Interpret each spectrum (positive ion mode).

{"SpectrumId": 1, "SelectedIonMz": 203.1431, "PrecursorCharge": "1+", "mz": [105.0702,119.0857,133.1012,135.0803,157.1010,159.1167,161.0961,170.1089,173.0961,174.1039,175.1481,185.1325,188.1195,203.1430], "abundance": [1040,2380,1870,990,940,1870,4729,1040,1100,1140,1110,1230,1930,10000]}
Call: Fragments: 185.1325 C14H17+, 175.1481 C13H19+, 161.0961 C11H13O+, 159.1167 C12H15+, 133.1012 C10H13+, 119.0857 C9H11+. Ion formula C14H19O+; adduct and structure open. Confidence 1.00. Collision energy 27.5.

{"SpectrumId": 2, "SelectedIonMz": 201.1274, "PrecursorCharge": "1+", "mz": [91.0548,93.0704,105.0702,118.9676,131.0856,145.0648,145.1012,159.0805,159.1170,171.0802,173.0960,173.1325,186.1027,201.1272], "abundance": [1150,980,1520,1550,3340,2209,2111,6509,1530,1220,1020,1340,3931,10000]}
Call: Main product ions: 159.0805 C11H11O+, 145.0648 C10H9O+, 131.0856 C10H11+. Ion formula C14H17O+; adduct and structure open. Confidence 1.00. Collision energy 27.5.

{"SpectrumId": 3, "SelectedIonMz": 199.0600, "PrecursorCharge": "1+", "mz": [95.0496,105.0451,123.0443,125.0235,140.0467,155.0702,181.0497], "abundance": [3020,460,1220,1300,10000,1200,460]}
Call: Assigned ions: 181.0497 C9H9O4+, 155.0702 C8H11O3+, 125.0235 C6H5O3+, 123.0443 C7H7O2+, 95.0496 C6H7O+. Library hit: Syringic acid; C9H10O5; [M+H]+; COc1cc(C(=O)O)cc(OC)c1O. Belongs to Benzene and substituted derivatives. Collision energy 27.5.

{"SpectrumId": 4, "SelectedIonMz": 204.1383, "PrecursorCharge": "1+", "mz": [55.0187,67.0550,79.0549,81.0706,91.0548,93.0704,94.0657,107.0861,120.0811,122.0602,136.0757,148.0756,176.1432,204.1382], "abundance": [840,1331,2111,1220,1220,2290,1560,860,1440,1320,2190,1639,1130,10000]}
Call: Fragment formulas: 148.0756 C9H10NO+, 136.0757 C8H10NO+, 93.0704 C7H9+, 79.0549 C6H7+. Ion formula C13H18NO+; adduct and structure open. Confidence 0.97. Collision energy 27.5.

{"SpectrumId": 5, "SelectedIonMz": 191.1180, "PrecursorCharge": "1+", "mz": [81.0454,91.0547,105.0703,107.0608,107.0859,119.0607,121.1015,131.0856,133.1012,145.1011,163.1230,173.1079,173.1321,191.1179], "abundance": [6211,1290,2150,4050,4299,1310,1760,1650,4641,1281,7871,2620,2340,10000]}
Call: Fragment formulas: 173.1079 C11H13N2+, 163.1230 C10H15N2+, 133.1012 C10H13+, 107.0859 C8H11+, 107.0608 C6H7N2+, 81.0454 C4H5N2+. Ion C11H15N2O+, likely [M+H]+ of C11H14N2O; structure open. Confidence 0.78. Collision energy 27.5.

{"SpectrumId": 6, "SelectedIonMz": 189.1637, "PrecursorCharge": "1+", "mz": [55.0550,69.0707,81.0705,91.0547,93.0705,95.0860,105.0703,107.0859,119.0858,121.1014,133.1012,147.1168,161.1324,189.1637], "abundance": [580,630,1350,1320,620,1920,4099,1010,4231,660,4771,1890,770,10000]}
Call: Main product ions: 133.1012 C10H13+, 119.0858 C9H11+, 105.0703 C8H9+. Ion formula C14H21+; adduct and structure open. Confidence 1.00. Collision energy 27.5.

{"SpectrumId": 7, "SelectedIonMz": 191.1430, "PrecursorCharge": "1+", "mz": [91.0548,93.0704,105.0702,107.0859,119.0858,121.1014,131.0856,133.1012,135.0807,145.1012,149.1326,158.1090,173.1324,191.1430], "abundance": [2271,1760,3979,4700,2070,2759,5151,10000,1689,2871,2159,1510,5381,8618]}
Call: Main product ions: 173.1324 C13H17+, 133.1012 C10H13+, 131.0856 C10H11+. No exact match. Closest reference: Dihydrojasmonic Acid, CCCCCC1C(=O)CCC1CC(=O)O ([M+H-2H2O]+ 177.1274), shifted by +14.0157 (+CH2). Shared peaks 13, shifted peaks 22. That gives C13H19O+. Most simply one more CH2 (methylated form or homolog), position undetermined. The scaffold is a hypothesis. Collision energy 27.5.

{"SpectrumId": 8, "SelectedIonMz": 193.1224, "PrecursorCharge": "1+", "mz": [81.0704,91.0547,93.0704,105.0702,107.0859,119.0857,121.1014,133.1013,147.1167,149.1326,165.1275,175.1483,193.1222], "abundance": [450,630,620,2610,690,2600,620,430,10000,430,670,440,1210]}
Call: Fragments: 147.1167 C11H15+, 105.0702 C8H9+. Ion formula C12H17O2+; adduct and structure open. Confidence 1.00. Collision energy 27.5.
Ranked candidates for C12H18O3 [M+H-H2O]+: Jasmonic acid, CCC=CCC1C(=O)CCC1CC(=O)O, p=0.14; none of these, p=0.86

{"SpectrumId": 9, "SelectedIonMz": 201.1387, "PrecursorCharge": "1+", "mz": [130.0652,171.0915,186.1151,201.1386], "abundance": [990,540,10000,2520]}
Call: Main product ions: 171.0915 C11H11N2+, 130.0652 C9H8N+. Ion C13H17N2+, likely [M+H]+ of C13H16N2; structure open. Confidence 0.89. Collision energy 27.5.

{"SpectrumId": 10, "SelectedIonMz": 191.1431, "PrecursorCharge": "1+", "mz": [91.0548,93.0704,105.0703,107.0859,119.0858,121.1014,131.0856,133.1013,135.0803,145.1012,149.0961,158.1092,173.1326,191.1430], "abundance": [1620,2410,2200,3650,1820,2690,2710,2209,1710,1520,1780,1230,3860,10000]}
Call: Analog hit: Dihydrojasmonic Acid | CCCCCC1C(=O)CCC1CC(=O)O | [M+H-2H2O]+ | delta +14.0157 | +CH2. 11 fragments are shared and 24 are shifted. Ion formula C13H19O+. Most simply one more CH2 (methylated form or homolog), position undetermined. Treat the relationship as a lead only. Collision energy 27.5.

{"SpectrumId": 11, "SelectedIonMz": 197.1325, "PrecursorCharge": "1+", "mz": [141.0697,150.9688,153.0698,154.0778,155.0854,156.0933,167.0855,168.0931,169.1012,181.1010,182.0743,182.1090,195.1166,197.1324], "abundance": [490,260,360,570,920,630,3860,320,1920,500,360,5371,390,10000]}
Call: Peaks explained: 169.1012 C13H13+, 167.0855 C13H11+, 155.0854 C12H11+. Ion formula C15H17+; adduct and structure open. Confidence 1.00. Collision energy 27.5.

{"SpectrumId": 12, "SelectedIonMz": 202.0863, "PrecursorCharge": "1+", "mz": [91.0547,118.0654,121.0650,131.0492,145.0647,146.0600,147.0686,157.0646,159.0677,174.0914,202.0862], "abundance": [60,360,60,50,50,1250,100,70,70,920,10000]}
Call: Fragment formulas: 174.0914 C11H12NO+, 157.0646 C11H9O+, 146.0600 C9H8NO+, 118.0654 C8H8N+. Ion formula C12H12NO2+; adduct and structure open. Confidence 0.99. Collision energy 27.5.

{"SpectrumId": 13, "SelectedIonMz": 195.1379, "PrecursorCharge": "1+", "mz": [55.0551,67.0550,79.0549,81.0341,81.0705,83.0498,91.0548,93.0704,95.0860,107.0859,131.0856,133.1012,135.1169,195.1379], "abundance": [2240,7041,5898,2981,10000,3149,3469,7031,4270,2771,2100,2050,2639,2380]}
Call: Fragment formulas: 93.0704 C7H9+, 81.0705 C6H9+, 67.0550 C5H7+. Ion formula C12H19O2+; adduct and structure open. Confidence 1.00. Collision energy 27.5.

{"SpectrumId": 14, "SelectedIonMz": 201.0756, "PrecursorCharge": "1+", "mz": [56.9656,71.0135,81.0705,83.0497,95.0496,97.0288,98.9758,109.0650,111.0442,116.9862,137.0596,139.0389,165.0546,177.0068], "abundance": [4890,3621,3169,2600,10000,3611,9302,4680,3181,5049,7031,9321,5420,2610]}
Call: Fragment formulas: 165.0546 C9H9O3+, 139.0389 C7H7O3+, 137.0596 C8H9O2+, 95.0496 C6H7O+. Ion formula C9H13O5+; adduct and structure open. Confidence 0.99. Collision energy 27.5.

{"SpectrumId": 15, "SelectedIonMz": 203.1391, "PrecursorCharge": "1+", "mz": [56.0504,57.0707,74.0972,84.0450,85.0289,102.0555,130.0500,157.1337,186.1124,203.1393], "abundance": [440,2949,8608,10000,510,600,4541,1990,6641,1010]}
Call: Assigned ions: 186.1124 C9H16NO3+, 157.1337 C8H17N2O+, 130.0500 C5H8NO3+, 84.0450 C4H6NO+, 74.0972 C4H12N+, 57.0707 C4H9+. Ion C9H19N2O3+, likely [M+H]+ of C9H18N2O3; structure open. Class: Carboxylic acids and derivatives. Confidence 0.99. Collision energy 27.5.
Ranked candidates for C9H18N2O3 [M+H]+: 2-amino-5-(butylamino)-5-oxopentanoic acid, CCCCNC(=O)CCC(N)C(=O)O, p=0.05; 2-amino-5-(2-methylpropylamino)-5-oxopentanoic acid, CC(C)CNC(=O)CCC(N)C(=O)O (in silico), p=0.05; none of these, p=0.90

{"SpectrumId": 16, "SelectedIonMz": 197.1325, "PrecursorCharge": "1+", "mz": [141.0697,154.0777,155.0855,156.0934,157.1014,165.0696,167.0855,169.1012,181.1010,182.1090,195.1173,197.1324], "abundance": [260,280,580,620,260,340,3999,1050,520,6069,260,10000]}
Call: Fragment formulas: 181.1010 C14H13+, 169.1012 C13H13+, 167.0855 C13H11+, 155.0855 C12H11+. Ion formula C15H17+; adduct and structure open. Confidence 1.00. Collision energy 27.5.

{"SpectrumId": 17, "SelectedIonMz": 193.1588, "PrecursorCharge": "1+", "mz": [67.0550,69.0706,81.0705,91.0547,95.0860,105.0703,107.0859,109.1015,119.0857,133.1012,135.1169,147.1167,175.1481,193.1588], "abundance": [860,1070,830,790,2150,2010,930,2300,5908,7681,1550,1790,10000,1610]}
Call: Ion formula C13H21O+; adduct and structure open. Confidence 1.00. Collision energy 27.5.

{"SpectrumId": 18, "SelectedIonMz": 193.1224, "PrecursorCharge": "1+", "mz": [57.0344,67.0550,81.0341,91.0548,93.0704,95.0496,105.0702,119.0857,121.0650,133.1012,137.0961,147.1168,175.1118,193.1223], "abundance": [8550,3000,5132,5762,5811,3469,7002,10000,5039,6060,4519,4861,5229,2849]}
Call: Fragment formulas: 133.1012 C10H13+, 119.0857 C9H11+, 105.0702 C8H9+, 57.0344 C3H5O+. Ion formula C12H17O2+; adduct and structure open. Confidence 1.00. Collision energy 27.5.
Ranked candidates for C12H16O2 [M+H]+: CCC(=O)C=CC=CC=CC(=O)CC (in silico), p=0.11; none of these, p=0.89

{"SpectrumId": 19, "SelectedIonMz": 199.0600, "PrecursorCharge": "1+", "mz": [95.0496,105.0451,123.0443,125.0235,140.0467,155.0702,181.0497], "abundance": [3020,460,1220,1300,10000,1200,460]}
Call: Peaks explained: 181.0497 C9H9O4+, 155.0702 C8H11O3+, 125.0235 C6H5O3+, 123.0443 C7H7O2+, 95.0496 C6H7O+. Syringic acid, C9H10O5, [M+H]+, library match (level 2). SMILES COc1cc(C(=O)O)cc(OC)c1O. Class: Benzene and substituted derivatives. Collision energy 27.5.

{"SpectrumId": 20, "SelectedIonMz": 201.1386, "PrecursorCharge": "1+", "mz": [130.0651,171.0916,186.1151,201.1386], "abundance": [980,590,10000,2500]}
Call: Assigned ions: 171.0916 C11H11N2+, 130.0651 C9H8N+. Ion C13H17N2+, likely [M+H]+ of C13H16N2; structure open. Confidence 0.89. Collision energy 27.5.

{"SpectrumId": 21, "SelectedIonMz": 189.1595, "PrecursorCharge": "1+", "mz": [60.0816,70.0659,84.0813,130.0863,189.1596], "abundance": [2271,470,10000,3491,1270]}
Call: Putatively Nepsilon,nepsilon,nepsilon-trimethyllysine (C9H20N2O2, [M+H]+): O=C([O-])C(N)CCCC[N+](C)(C)C. Class: Organic acids and derivatives / Carboxylic acids and derivatives. Collision energy 27.5.

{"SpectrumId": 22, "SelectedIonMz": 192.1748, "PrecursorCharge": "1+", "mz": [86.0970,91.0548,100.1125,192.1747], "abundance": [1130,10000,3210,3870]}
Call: Assigned ions: 100.1125 C6H14N+, 91.0548 C7H7+, 86.0970 C5H12N+. Ion formula C13H22N+; adduct and structure open. Class: Benzene and substituted derivatives. Confidence 1.00. Collision energy 27.5.

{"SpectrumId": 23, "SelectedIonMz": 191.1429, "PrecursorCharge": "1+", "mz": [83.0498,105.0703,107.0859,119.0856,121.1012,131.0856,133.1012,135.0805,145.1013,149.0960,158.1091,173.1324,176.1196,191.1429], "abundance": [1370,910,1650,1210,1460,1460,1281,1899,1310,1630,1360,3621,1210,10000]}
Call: Fragments: 173.1324 C13H17+, 149.0960 C10H13O+, 135.0805 C9H11O+, 131.0856 C10H11+, 121.1012 C9H13+, 107.0859 C8H11+. Ion C13H19O+, likely [M+H]+ of C13H18O; structure open. Confidence 0.74. Collision energy 27.5.
Ranked candidates for C13H18O [M+H]+: Damascenone, CC=CC(=O)C1=C(C)C=CCC1(C)C, p=0.17; 4-[(E)-but-2-enylidene]-3,5,5-trimethylcyclohex-2-en-1-one, CC=CC=C1C(C)=CC(=O)CC1(C)C, p=0.14; 4,8,8a-trimethyl-1,4a,5,6-tetrahydronaphthalen-2-one, CC1=CC(=O)CC2(C)C(C)=CCCC12, p=0.05; none of these, p=0.64

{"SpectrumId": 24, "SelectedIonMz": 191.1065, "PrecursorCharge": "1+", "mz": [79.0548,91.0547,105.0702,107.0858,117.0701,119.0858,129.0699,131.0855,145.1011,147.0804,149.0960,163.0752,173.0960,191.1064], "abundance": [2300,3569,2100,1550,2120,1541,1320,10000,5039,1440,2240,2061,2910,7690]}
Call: Main product ions: 145.1011 C11H13+, 131.0855 C10H11+. Ion formula C12H15O2+; adduct and structure open. Confidence 1.00. Collision energy 27.5.
Ranked candidates: CCC=Cc1oc(O)c2c1CCC=C2 as [M+H]+, p=0.09; O=C1CC2CCC(=O)C2CC=CCCO1 as [M+H-H2O]+, p=0.05; O=C(O)CCCCCCC1=CC=CC1=O as [M+H-H2O]+ (in silico), p=0.04; none of these, p=0.82

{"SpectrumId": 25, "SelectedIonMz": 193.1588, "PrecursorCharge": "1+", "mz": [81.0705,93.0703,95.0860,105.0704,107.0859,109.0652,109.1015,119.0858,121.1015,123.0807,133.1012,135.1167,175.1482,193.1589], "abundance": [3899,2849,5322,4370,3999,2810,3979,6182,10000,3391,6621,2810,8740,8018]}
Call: Fragments: 175.1482 C13H19+, 133.1012 C10H13+, 121.1015 C9H13+, 119.0858 C9H11+, 105.0704 C8H9+, 95.0860 C7H11+. Level 3: related to the [M+H]+ ion of b-Caryophyllene oxide, C=C1CCC2OC2(C)CCC2C1CC2(C)C, with -C2H4 (-28.0313 Da). (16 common, 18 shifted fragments) Likely C13H20O, observed as [M+H]+. The link is tentative. Collision energy 27.5.

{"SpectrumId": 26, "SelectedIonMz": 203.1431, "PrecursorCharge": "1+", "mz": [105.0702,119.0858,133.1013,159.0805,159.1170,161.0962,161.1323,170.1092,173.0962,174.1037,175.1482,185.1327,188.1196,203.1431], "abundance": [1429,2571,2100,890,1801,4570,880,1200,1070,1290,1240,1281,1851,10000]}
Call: Main product ions: 161.0962 C11H13O+, 119.0858 C9H11+. Ion formula C14H19O+; adduct and structure open. Confidence 0.98. Collision energy 27.5.

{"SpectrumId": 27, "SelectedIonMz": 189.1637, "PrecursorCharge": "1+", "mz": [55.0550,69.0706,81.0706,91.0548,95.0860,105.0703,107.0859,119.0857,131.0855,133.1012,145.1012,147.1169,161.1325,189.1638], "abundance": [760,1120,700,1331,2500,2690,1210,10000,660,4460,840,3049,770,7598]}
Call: Main product ions: 147.1169 C11H15+, 133.1012 C10H13+, 119.0857 C9H11+. Ion formula C14H21+; adduct and structure open. Confidence 1.00. Collision energy 27.5.

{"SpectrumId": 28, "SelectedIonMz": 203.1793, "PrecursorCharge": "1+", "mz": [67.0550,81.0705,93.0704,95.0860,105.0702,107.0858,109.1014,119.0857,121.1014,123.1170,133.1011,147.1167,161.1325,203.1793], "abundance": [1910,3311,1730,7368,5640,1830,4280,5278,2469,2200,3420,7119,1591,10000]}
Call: Fragments: 147.1167 C11H15+, 95.0860 C7H11+. Ion formula C15H23+; adduct and structure open. Confidence 1.00. Collision energy 27.5.

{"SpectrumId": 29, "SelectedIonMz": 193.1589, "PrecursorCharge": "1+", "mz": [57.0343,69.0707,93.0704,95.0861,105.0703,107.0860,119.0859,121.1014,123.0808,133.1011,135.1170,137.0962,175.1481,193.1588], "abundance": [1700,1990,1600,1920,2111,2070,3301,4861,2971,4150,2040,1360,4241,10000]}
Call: Fragment formulas: 175.1481 C13H19+, 133.1011 C10H13+, 123.0808 C8H11O+, 121.1014 C9H13+, 119.0859 C9H11+, 105.0703 C8H9+. Ion formula C13H21O+; adduct and structure open. Confidence 1.00. Collision energy 27.5.
Ranked candidates for C13H20O [M+H]+: 1-(2,4-dimethylcyclohex-3-en-1-yl)pent-1-en-3-one, CCC(=O)C=CC1CCC(C)=CC1C, p=0.26; 1-(2,6,6-trimethylcyclohexa-1,3-dien-1-yl)butan-2-one, CCC(=O)CC1=C(C)C=CCC1(C)C, p=0.06; none of these, p=0.68

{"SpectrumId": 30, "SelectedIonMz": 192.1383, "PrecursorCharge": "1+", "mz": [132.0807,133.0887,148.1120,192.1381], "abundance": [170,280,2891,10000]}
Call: Peaks explained: 148.1120 C10H14N+, 132.0807 C9H10N+. Ion C12H18NO+, likely [M+H]+ of C12H17NO; structure open. Confidence 0.71. Collision energy 27.5.

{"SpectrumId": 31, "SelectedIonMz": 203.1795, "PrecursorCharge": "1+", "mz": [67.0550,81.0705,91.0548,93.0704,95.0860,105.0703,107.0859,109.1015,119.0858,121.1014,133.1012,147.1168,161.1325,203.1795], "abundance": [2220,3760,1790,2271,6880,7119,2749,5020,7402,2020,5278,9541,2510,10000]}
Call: Main product ions: 147.1168 C11H15+, 119.0858 C9H11+. Ion formula C15H23+; adduct and structure open. Confidence 1.00. Collision energy 27.5.

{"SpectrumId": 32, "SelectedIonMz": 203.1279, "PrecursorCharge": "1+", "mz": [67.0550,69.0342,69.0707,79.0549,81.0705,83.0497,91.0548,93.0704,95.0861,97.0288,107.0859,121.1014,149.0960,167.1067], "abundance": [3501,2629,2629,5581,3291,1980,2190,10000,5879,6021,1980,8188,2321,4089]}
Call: Peaks explained: 121.1014 C9H13+, 93.0704 C7H9+. Level 3: related to the [M+H]+ ion of Decarestrictine D, CC1CC(O)C=CC(O)C(O)CC(=O)O1, with +H2 -O (-13.9793 Da). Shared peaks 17, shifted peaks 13. That gives C10H18O4 ([M+H]+). The scaffold is a hypothesis. Collision energy 27.5.

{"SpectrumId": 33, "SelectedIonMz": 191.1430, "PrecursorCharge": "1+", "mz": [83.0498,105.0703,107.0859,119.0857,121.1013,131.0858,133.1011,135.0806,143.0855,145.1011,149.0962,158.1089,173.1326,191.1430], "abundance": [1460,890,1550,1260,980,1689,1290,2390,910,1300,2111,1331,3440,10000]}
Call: Assigned ions: 173.1326 C13H17+, 149.0962 C10H13O+, 135.0806 C9H11O+. Ion C13H19O+, likely [M+H]+ of C13H18O; structure open. Confidence 0.74. Collision energy 27.5.
Ranked candidates for C13H18O [M+H]+: Damascenone, CC=CC(=O)C1=C(C)C=CCC1(C)C, p=0.17; 4-[(E)-but-2-enylidene]-3,5,5-trimethylcyclohex-2-en-1-one, CC=CC=C1C(C)=CC(=O)CC1(C)C, p=0.14; 4,8,8a-trimethyl-1,4a,5,6-tetrahydronaphthalen-2-one, CC1=CC(=O)CC2(C)C(C)=CCCC12, p=0.05; none of these, p=0.64

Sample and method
Species named by the depositors: Leonurus japonicus
Instrument: Q Exactive
Dataset: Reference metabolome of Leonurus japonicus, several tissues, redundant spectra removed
